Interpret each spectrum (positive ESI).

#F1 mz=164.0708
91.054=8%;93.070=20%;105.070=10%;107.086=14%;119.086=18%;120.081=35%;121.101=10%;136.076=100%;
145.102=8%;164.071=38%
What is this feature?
The ion is C9H10NO2+. It comes off at 3.1 min.
Structure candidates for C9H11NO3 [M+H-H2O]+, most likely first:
- Tyrosine, NC(Cc1ccc(O)cc1)C(=O)O 15%
- none of these 85%
Peak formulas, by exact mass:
- 164.071 = C9H10NO2+ precursor
- 136.076 = C8H10NO+
- 120.081 = C8H10N+
- 105.070 = C8H9+
- 93.070 = C7H9+
- 91.054 = C7H7+

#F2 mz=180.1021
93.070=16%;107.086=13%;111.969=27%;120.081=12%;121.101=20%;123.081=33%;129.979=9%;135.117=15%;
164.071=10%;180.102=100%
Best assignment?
The ion is C10H14NO2+. It comes off at 3.6 min.
Peak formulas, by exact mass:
- 180.102 = C10H14NO2+ precursor
- 164.071 = C9H10NO2+
- 123.081 = C8H11O+
- 121.101 = C9H13+
- 120.081 = C8H10N+
- 107.086 = C8H11+
- 93.070 = C7H9+

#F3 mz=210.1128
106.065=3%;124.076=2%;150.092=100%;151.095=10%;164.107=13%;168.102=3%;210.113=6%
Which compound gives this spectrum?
The ion is C11H16NO3+. It comes off at 3.3 min.
Peak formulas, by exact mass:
- 210.113 = C11H16NO3+ precursor
- 164.107 = C10H14NO+
- 150.092 = C9H12NO+

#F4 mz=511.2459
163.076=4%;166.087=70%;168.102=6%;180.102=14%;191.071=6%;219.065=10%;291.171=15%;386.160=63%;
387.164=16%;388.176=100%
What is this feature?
Unassigned. It comes off at 3.6 min.

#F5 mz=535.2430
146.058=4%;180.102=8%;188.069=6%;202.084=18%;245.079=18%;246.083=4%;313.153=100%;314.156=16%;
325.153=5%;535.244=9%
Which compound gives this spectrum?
No annotation. It comes off at 3.6 min.

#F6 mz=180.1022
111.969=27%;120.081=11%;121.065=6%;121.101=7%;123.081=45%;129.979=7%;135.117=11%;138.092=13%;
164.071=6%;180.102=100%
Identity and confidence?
The ion is C10H14NO2+. It comes off at 3.4 min.
Structure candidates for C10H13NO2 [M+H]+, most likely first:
- XMC, CNC(=O)Oc1cc(C)cc(C)c1 30%
- (2,6-dimethylphenyl) 2-aminoacetate, Cc1cccc(C)c1OC(=O)CN 10%
- Xylylcarb, CNC(=O)Oc1ccc(C)c(C)c1 5%
- none of these 55%
Peak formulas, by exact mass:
- 180.102 = C10H14NO2+ precursor
- 164.071 = C9H10NO2+
- 138.092 = C8H12NO+
- 123.081 = C8H11O+
- 121.101 = C9H13+
- 121.065 = C8H9O+
- 120.081 = C8H10N+

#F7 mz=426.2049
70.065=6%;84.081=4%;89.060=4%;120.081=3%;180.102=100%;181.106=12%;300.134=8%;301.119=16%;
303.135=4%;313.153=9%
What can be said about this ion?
No confident match or formula. It comes off at 3.1 min.

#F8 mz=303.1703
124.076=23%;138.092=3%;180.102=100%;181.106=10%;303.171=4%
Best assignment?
Ion formula probably C17H23N2O3+. It comes off at 3.4 min.
Peak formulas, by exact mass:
- 303.171 = C17H23N2O3+ precursor
- 180.102 = C10H14NO2+
- 124.076 = C7H10NO+

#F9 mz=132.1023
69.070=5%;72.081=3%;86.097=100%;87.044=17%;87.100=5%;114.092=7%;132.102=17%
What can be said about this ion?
Likely formula C6H13NO2 ([M+H]+, ion C6H14NO2+). Class: Carboxylic acids and derivatives. It comes off at 3.6 min.
Structure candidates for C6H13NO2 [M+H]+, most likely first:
- 2-(propylamino)propanoic acid, CCCNC(C)C(=O)O 8%
- Leucine, CC(C)CC(N)C(=O)O 8%
- none of these 84%
Peak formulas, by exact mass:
- 132.102 = C6H14NO2+ precursor
- 114.092 = C6H12NO+
- 87.044 = C4H7O2+
- 86.097 = C5H12N+
- 69.070 = C5H9+

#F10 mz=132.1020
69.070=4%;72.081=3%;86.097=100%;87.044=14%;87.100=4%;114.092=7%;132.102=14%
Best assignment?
The ion is C6H14NO2+. Class: Carboxylic acids and derivatives. It comes off at 3.4 min.
Peak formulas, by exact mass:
- 132.102 = C6H14NO2+ precursor
- 114.092 = C6H12NO+
- 87.044 = C4H7O2+
- 86.097 = C5H12N+

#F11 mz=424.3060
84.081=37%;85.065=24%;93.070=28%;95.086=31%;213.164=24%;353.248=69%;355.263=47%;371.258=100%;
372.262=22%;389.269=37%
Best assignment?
The ion is C24H42NO5+. Class: Steroids and steroid derivatives. It comes off at 3.7 min.
Peak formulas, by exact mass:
- 389.269 = C24H37O4+
- 371.258 = C24H35O3+
- 353.248 = C24H33O2+
- 213.164 = C16H21+
- 95.086 = C7H11+
- 93.070 = C7H9+
- 85.065 = C5H9O+

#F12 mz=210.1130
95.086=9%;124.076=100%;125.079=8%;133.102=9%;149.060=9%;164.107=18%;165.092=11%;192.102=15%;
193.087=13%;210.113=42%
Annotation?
Likely formula C11H15NO3 ([M+H]+, ion C11H16NO3+). It comes off at 3.0 min.
Peak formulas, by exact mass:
- 210.113 = C11H16NO3+ precursor
- 193.087 = C11H13O3+
- 192.102 = C11H14NO2+
- 165.092 = C10H13O2+
- 164.107 = C10H14NO+
- 149.060 = C9H9O2+
- 133.102 = C10H13+
- 124.076 = C7H10NO+
- 95.086 = C7H11+

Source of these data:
Source: Homo sapiens
Instrument: Q Exactive
Preparation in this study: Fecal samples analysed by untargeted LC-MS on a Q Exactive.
Material: feces
Clinical group: inflammatory bowel disease
Project: IBD Stool Samples Metabolomics
Accession: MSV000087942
